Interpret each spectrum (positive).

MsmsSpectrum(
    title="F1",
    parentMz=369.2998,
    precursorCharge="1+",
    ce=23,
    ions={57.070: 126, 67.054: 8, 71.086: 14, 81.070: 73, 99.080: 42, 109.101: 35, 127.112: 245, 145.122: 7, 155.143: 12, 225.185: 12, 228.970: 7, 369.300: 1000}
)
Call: Composition C22H41O4+; not identified further. Class: Fatty Acyls. Possibly formed in the source. Eluted at 18.4 min.
Assigned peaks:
  57.070: C4H9+
  71.086: C5H11+
  81.070: C6H9+
  99.080: C6H11O+
  109.101: C8H13+
  127.112: C8H15O+
  155.143: C10H19O+
  225.185: C14H25O2+
  369.300: C22H41O4+ precursor

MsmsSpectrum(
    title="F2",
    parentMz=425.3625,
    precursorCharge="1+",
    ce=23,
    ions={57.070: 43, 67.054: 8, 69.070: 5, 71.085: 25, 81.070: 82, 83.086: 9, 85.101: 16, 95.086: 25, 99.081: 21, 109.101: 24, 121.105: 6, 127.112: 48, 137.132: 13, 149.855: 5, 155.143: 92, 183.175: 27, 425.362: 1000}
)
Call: Composition C26H49O4+; not identified further. Possibly formed in the source. Eluted at 18.3 min.
Assigned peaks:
  57.070: C4H9+
  67.054: C5H7+
  69.070: C5H9+
  71.085: C5H11+
  81.070: C6H9+
  83.086: C6H11+
  85.101: C6H13+
  95.086: C7H11+
  99.081: C6H11O+
  109.101: C8H13+
  127.112: C8H15O+
  137.132: C10H17+
  155.143: C10H19O+
  183.175: C12H23O+
  425.362: C26H49O4+ precursor

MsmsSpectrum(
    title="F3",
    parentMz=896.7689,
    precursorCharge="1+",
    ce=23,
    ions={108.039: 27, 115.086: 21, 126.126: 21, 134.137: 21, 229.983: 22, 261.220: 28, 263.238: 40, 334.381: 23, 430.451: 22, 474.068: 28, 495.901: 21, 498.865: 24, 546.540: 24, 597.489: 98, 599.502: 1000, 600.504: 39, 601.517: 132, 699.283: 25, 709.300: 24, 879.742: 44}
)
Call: [M+NH4]+ of TG 54:6, C57H98O6 (rule-based lipid annotation). Eluted at 18.4 min.
Assigned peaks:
  597.489: C39H65O4+
  599.502: C39H67O4+
  879.742: C57H99O6+ loss of NH3

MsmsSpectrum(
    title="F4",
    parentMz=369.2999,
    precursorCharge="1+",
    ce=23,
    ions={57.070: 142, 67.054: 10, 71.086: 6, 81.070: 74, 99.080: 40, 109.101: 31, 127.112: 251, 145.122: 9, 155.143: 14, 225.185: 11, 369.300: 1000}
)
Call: Composition C22H41O4+; not identified further. Class: Fatty Acyls. Possibly formed in the source. Eluted at 18.2 min.
Assigned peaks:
  57.070: C4H9+
  81.070: C6H9+
  99.080: C6H11O+
  109.101: C8H13+
  127.112: C8H15O+
  155.143: C10H19O+
  225.185: C14H25O2+
  369.300: C22H41O4+ precursor

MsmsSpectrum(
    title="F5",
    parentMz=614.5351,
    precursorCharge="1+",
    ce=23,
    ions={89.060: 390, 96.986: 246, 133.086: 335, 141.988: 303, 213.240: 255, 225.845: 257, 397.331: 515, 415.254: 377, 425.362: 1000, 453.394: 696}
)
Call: Likely formula C36H68O6 ([M+NH4]+, ion C36H72NO6+). Class: Glycerolipids. Eluted at 18.3 min.
Assigned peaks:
  397.331: C24H45O4+
  425.362: C26H49O4+
  453.394: C28H53O4+

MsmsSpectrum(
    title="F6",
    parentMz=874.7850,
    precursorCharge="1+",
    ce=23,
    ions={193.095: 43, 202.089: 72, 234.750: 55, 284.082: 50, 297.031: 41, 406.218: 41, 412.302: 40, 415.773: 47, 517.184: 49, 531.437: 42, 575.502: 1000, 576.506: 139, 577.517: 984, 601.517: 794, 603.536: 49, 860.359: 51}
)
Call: Lipid: TG 52:3 (C55H100O6, [M+NH4]+). Eluted at 18.1 min.
Assigned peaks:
  575.502: C37H67O4+
  577.517: C37H69O4+
  601.517: C39H69O4+
  603.536: C39H71O4+

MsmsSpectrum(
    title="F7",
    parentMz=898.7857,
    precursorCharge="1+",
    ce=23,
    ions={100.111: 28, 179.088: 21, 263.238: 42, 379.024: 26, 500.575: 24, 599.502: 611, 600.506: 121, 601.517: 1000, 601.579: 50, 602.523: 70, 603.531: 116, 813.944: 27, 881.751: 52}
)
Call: [M+NH4]+ of TG 54:5, C57H100O6 (rule-based lipid annotation). Eluted at 18.5 min.
Assigned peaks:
  263.238: C18H31O+
  599.502: C39H67O4+
  601.517: C39H69O4+

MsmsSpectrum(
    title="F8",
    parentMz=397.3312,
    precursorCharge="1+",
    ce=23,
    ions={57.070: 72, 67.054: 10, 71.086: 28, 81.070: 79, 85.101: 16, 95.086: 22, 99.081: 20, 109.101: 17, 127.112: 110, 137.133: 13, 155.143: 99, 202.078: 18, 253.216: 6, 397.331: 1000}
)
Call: Composition C24H45O4+; not identified further. Class: Fatty Acyls. Possibly formed in the source. Eluted at 18.2 min.
Assigned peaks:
  57.070: C4H9+
  67.054: C5H7+
  71.086: C5H11+
  81.070: C6H9+
  85.101: C6H13+
  95.086: C7H11+
  99.081: C6H11O+
  109.101: C8H13+
  127.112: C8H15O+
  137.133: C10H17+
  155.143: C10H19O+
  253.216: C16H29O2+
  397.331: C24H45O4+ precursor

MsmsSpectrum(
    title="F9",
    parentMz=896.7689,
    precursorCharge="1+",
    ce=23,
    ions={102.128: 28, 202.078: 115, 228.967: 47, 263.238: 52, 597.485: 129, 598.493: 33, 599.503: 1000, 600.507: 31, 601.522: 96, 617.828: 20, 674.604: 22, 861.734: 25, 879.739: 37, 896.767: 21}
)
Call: Level 3: TG 54:6 | C57H98O6 | [M+NH4]+. Sum composition; the individual chains are not resolved. Eluted at 18.2 min.
Assigned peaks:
  202.078: C16H10+•
  263.238: C18H31O+
  599.503: C39H67O4+
  896.767: C57H102NO6+ precursor

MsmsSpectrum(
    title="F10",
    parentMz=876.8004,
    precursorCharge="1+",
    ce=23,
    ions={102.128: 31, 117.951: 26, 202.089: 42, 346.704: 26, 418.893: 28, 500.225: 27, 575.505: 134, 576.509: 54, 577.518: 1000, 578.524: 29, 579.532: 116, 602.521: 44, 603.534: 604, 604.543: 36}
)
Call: Level 3: TG 52:2 | C55H102O6 | [M+NH4]+. Eluted at 18.3 min.
Assigned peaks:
  575.505: C37H67O4+
  577.518: C37H69O4+
  603.534: C39H71O4+

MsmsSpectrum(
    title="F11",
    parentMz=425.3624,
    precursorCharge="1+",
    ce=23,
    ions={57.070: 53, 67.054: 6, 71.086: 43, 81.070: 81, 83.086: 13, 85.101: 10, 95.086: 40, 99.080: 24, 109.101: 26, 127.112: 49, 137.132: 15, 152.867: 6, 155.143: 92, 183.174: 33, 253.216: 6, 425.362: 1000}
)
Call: Composition C26H49O4+; not identified further. Possibly formed in the source. Eluted at 18.5 min.
Assigned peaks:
  57.070: C4H9+
  67.054: C5H7+
  71.086: C5H11+
  81.070: C6H9+
  83.086: C6H11+
  85.101: C6H13+
  95.086: C7H11+
  99.080: C6H11O+
  109.101: C8H13+
  127.112: C8H15O+
  137.132: C10H17+
  155.143: C10H19O+
  183.174: C12H23O+
  253.216: C16H29O2+
  425.362: C26H49O4+ precursor

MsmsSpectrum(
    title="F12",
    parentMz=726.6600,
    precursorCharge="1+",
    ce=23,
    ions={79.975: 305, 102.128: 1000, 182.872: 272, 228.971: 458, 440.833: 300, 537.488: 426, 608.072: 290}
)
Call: Composition C44H88NO6+; not identified further. Class: Glycerolipids. Eluted at 18.4 min.
Assigned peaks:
  537.488: C34H65O4+

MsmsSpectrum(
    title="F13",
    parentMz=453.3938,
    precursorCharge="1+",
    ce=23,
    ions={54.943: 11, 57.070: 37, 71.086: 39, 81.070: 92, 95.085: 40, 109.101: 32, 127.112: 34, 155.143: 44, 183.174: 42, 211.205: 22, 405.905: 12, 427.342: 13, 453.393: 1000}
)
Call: Composition C28H53O4+; not identified further. Possibly formed in the source. Eluted at 18.5 min.
Assigned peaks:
  57.070: C4H9+
  71.086: C5H11+
  81.070: C6H9+
  95.085: C7H11+
  109.101: C8H13+
  127.112: C8H15O+
  155.143: C10H19O+
  183.174: C12H23O+
  211.205: C14H27O+
  453.393: C28H53O4+ precursor

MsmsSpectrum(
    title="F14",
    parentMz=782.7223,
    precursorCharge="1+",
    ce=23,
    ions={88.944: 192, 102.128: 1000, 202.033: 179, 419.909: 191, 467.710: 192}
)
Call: Composition C48H96NO6+; not identified further. Eluted at 18.3 min.

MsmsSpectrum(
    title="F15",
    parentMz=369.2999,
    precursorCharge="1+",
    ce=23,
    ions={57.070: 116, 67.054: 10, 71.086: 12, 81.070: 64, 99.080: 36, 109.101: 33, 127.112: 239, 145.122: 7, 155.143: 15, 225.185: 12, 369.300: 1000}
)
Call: Composition C22H41O4+; not identified further. Class: Fatty Acyls. Eluted at 18.6 min.
Assigned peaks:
  57.070: C4H9+
  67.054: C5H7+
  71.086: C5H11+
  81.070: C6H9+
  99.080: C6H11O+
  109.101: C8H13+
  127.112: C8H15O+
  155.143: C10H19O+
  225.185: C14H25O2+
  369.300: C22H41O4+ precursor

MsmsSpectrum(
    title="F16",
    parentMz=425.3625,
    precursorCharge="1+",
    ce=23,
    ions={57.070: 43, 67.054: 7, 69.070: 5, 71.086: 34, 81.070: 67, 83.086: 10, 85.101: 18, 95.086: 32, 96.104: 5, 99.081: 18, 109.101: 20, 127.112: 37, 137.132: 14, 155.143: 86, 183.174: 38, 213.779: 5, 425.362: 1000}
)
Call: Composition C26H49O4+; not identified further. Possibly formed in the source. Eluted at 18.2 min.
Assigned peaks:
  57.070: C4H9+
  67.054: C5H7+
  69.070: C5H9+
  71.086: C5H11+
  81.070: C6H9+
  83.086: C6H11+
  85.101: C6H13+
  95.086: C7H11+
  99.081: C6H11O+
  109.101: C8H13+
  127.112: C8H15O+
  137.132: C10H17+
  155.143: C10H19O+
  183.174: C12H23O+
  425.362: C26H49O4+ precursor

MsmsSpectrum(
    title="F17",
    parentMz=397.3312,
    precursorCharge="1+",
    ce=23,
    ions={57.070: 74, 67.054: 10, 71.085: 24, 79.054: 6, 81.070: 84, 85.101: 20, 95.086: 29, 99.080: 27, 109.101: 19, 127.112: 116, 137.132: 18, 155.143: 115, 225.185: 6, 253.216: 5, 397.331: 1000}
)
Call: Composition C24H45O4+; not identified further. Class: Fatty Acyls. Possibly formed in the source. Eluted at 18.4 min.
Assigned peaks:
  57.070: C4H9+
  67.054: C5H7+
  71.085: C5H11+
  79.054: C6H7+
  81.070: C6H9+
  85.101: C6H13+
  95.086: C7H11+
  99.080: C6H11O+
  109.101: C8H13+
  127.112: C8H15O+
  137.132: C10H17+
  155.143: C10H19O+
  225.185: C14H25O2+
  253.216: C16H29O2+
  397.331: C24H45O4+ precursor

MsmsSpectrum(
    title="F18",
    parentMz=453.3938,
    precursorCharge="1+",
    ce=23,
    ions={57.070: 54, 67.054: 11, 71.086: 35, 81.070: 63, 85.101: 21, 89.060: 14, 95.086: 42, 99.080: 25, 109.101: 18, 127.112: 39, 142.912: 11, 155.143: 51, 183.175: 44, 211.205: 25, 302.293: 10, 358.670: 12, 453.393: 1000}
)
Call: Composition C28H53O4+; not identified further. Possibly formed in the source. Eluted at 18.3 min.
Assigned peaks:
  57.070: C4H9+
  67.054: C5H7+
  71.086: C5H11+
  81.070: C6H9+
  85.101: C6H13+
  95.086: C7H11+
  99.080: C6H11O+
  109.101: C8H13+
  127.112: C8H15O+
  155.143: C10H19O+
  183.175: C12H23O+
  211.205: C14H27O+
  453.393: C28H53O4+ precursor

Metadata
Source: Homo sapiens
Instrument: Thermo Orbitrap Exploris 240
Preparation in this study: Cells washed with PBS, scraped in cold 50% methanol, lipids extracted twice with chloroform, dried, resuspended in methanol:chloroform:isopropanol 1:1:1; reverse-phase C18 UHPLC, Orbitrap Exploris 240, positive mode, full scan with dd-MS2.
Time: 48 hours post infection
Treatment: HCMV infection (TB40/E-GFP)
Material: cultured fibroblast cells
Strain: HFF-hTERT fibroblasts
Title: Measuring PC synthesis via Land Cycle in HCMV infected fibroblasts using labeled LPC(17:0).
